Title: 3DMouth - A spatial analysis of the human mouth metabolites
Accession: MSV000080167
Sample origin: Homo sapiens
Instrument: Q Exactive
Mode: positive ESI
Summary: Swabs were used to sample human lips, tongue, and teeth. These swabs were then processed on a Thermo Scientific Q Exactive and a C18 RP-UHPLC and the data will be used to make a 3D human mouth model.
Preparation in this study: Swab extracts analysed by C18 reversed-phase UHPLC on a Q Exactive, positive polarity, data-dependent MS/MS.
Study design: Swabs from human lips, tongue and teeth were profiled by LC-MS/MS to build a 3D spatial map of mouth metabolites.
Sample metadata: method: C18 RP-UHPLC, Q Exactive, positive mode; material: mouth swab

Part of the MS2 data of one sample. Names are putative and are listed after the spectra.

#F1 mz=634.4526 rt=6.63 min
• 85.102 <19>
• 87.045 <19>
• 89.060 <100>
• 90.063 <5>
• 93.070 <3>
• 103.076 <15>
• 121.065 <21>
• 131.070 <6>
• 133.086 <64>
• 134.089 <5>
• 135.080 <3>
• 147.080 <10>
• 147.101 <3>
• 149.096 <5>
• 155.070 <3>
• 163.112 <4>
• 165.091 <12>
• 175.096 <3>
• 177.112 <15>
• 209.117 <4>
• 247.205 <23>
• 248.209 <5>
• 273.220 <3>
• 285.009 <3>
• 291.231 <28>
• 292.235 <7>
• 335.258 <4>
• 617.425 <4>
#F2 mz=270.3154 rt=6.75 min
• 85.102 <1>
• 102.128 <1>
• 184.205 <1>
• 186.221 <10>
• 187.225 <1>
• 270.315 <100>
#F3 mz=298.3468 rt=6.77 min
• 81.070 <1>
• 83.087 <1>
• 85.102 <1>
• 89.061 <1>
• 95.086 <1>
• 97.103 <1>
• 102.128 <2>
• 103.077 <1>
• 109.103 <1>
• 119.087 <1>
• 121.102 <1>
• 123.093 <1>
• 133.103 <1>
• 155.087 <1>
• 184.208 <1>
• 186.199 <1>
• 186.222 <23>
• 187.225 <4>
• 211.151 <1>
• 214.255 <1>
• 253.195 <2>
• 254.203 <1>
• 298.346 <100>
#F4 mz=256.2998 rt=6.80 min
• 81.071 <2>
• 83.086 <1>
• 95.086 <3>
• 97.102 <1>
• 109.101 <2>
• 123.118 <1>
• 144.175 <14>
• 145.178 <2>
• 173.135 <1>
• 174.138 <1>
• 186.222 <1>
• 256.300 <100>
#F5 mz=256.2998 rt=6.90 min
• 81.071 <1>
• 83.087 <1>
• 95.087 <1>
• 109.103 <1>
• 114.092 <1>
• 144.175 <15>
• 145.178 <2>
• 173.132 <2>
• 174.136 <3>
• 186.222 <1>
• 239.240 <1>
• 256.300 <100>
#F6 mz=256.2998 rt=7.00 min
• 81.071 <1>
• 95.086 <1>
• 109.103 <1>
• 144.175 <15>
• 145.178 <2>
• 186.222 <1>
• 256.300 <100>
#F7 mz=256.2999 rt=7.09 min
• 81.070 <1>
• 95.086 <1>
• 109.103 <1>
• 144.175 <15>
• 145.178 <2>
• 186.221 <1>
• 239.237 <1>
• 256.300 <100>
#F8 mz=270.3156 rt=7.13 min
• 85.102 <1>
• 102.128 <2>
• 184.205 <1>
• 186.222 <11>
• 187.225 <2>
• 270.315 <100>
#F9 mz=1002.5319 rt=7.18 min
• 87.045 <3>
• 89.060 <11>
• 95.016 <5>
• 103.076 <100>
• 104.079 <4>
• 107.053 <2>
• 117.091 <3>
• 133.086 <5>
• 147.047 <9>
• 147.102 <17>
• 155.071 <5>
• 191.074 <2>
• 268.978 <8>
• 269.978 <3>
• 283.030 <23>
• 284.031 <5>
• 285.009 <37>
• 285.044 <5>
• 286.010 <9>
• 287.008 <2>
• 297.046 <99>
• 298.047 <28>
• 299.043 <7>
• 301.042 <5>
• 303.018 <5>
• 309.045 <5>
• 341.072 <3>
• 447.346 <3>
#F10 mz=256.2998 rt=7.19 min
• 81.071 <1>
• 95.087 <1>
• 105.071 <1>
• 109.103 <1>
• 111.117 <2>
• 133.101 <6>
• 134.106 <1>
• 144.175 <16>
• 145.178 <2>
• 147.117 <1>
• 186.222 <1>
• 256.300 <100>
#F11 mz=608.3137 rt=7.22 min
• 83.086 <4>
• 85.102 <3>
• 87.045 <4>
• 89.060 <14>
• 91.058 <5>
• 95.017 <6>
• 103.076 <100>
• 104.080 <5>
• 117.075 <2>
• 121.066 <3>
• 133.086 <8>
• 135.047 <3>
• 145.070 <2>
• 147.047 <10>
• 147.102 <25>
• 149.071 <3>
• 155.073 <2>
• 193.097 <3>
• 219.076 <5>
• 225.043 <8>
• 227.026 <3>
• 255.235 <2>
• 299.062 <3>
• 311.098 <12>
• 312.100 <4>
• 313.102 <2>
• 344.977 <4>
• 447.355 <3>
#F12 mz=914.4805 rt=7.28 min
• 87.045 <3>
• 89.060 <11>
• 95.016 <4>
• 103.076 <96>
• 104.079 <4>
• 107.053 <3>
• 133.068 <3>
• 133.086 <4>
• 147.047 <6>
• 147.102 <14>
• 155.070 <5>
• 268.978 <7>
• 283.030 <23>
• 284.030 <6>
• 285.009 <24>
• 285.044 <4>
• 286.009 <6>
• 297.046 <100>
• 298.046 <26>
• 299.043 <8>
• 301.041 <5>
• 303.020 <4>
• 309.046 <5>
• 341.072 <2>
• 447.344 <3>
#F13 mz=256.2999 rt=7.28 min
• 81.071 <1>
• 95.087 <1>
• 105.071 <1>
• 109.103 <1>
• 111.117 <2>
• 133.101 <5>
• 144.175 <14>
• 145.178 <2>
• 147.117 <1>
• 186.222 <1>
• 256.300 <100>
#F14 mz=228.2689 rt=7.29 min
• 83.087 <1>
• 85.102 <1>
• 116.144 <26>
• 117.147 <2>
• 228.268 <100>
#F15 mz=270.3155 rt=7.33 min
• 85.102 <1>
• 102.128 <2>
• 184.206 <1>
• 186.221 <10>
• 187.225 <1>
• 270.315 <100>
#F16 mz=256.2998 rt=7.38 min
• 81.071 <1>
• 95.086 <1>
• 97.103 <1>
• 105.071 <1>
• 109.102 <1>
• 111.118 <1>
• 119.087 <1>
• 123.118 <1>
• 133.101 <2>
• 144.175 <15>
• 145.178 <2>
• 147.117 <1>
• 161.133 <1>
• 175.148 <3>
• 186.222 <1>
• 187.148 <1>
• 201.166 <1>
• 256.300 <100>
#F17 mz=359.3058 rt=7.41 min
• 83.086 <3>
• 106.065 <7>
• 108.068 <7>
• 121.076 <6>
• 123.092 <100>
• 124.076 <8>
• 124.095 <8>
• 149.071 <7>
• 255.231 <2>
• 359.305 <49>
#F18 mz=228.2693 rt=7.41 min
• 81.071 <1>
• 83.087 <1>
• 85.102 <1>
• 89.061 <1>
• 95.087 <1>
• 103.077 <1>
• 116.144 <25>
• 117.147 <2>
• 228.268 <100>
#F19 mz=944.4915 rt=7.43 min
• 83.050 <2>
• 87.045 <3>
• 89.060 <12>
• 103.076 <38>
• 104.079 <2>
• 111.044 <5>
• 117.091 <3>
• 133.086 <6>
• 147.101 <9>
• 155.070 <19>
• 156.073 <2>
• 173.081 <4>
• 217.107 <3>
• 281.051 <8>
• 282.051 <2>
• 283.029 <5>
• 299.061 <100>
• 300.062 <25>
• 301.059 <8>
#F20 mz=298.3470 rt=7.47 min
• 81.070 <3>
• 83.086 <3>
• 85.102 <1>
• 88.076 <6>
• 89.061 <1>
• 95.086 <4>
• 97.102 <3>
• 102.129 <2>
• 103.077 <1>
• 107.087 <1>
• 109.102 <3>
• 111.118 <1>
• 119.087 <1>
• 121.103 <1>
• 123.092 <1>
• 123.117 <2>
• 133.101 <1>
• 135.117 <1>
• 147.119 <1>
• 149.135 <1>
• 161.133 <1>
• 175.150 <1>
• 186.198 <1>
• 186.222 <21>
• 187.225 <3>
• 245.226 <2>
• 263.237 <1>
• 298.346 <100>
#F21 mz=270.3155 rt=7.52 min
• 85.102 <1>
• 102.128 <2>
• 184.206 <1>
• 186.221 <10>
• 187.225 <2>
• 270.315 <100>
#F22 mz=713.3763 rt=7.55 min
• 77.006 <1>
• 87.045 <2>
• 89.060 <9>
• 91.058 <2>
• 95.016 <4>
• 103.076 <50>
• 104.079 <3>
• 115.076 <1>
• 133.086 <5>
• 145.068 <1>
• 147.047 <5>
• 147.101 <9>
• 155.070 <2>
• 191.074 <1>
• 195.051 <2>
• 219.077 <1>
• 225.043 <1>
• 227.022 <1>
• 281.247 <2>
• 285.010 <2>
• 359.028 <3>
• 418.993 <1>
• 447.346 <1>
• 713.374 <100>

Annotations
F1 (634.4526): Level 3: C33H60O10 | [M+NH4]+ | Nonoxynol-9 or isomer | CCCCCCCCCc1ccc(OCCOCCOCCOCCOCCOCCOCCOCCOCCO)cc1
F2 (270.3154): Ion formula C18H40N+; adduct and structure open. Class: Organonitrogen compounds.
F3 (298.3468): Ion formula C20H44N+; adduct and structure open. Class: Organonitrogen compounds.
F4 (256.2998): Peaks explained: 186.222 C12H28N+, 144.175 C9H22N+. Ion formula C17H38N+; adduct and structure open. Class: Organonitrogen compounds.
F5 (256.2998): Ion formula C17H38N+; adduct and structure open.
F6 (256.2998): Ion formula C17H38N+; adduct and structure open. Class: Organonitrogen compounds.
F7 (256.2999): Ion formula C17H38N+; adduct and structure open. Class: Organonitrogen compounds.
F8 (270.3156): Fragments: 186.222 C12H28N+, 184.205 C12H26N+, 102.128 C6H16N+, 85.102 C6H13+. Ion formula C18H40N+; adduct and structure open. Class: Organonitrogen compounds.
F9 (1002.5319): No annotation.
F10 (256.2998): Main product ions: 186.222 C12H28N+, 144.175 C9H22N+, 111.117 C8H15+. Ion formula C17H38N+; adduct and structure open. Class: Organonitrogen compounds.
F11 (608.3137): No confident match or formula.
F12 (914.4805): No annotation.
F13 (256.2999): Ion formula C17H38N+; adduct and structure open. Class: Organonitrogen compounds.
F14 (228.2689): Fragment formulas: 116.144 C7H18N+, 83.087 C6H11+. Ion formula C15H34N+; adduct and structure open. Class: Organonitrogen compounds.
F15 (270.3155): Ion formula C18H40N+; adduct and structure open. Class: Organonitrogen compounds.
F16 (256.2998): Main product ions: 186.222 C12H28N+, 144.175 C9H22N+, 111.118 C8H15+, 97.103 C7H13+. Ion formula C17H38N+; adduct and structure open. Class: Organonitrogen compounds.
F17 (359.3058): Assigned ions: 149.071 C8H9N2O+, 124.076 C7H10NO+, 123.092 C7H11N2+. Ion C23H39N2O+, likely [M+H]+ of C23H38N2O; structure open. Class: Benzene and substituted derivatives.
F18 (228.2693): Ion formula C15H34N+; adduct and structure open. Class: Organonitrogen compounds.
F19 (944.4915): No annotation.
F20 (298.3470): Fragment formulas: 186.222 C12H28N+, 97.102 C7H13+. Ion formula C20H44N+; adduct and structure open. Class: Organonitrogen compounds.
F21 (270.3155): Ion formula C18H40N+; adduct and structure open. Class: Organonitrogen compounds.
F22 (713.3763): Not annotated.
